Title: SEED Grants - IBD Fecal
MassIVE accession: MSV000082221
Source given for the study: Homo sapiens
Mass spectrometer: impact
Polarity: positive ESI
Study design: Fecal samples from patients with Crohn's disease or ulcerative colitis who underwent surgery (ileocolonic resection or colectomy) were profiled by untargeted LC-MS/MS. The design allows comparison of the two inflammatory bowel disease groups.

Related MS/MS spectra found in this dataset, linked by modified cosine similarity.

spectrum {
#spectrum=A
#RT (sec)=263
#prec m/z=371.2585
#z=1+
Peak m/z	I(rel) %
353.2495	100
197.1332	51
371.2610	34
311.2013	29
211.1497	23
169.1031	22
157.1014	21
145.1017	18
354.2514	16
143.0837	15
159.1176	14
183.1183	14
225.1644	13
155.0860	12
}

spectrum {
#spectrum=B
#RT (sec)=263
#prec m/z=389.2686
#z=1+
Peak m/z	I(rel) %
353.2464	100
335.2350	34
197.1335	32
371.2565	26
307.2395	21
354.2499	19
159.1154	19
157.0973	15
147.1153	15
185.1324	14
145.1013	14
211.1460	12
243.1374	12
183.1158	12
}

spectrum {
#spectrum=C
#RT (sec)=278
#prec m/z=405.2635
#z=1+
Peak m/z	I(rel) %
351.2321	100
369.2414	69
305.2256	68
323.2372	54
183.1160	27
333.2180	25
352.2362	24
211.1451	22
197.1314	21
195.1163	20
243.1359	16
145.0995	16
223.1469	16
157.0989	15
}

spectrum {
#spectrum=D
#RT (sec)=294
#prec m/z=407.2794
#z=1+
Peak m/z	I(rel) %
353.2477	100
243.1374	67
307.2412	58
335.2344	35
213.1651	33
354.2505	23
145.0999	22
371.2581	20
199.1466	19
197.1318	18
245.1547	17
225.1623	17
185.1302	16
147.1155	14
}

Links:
D = C +H2 (2.0160)
D = B +H2O (18.0108)
B = A +H2O (18.0101)

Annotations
C: C24H36O5, seen as [M+H]+. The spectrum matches 3a-7,12-diketo-cholanic-acid, CC(CCC(=O)O)C1CCC2C3C(=O)CC4CC(O)CCC4(C)C3CC(=O)C12C (MSI level 2).
D: Assigned ions: 353.2477 C24H33O2+, 335.2344 C24H31O+, 307.2412 C23H31+, 145.0999 C11H13+. [M+H]+, C24H38O5, CC(CCC(=O)O)C1CCC2C3C(O)CC4CC(O)CCC4(C)C3CC(=O)C12C, 3-alpha-7-beta-12-keto [level 2]. Class: Lipids and lipid-like molecules > Steroids and steroid derivatives.
B: C24H37O4+; most likely C24H36O4 as [M+H]+. No structure assigned. Class: Steroids and steroid derivatives.
A: Level 3: related to the [M+H-2H2O]+ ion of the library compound, CC(CCC(=O)O)C1CCC2(O)C3C(O)CC4CC(O)CCC4(C)C3CCC12C, with -H2 (-2.0157 Da). That gives C24H35O3+. The scaffold is a hypothesis.
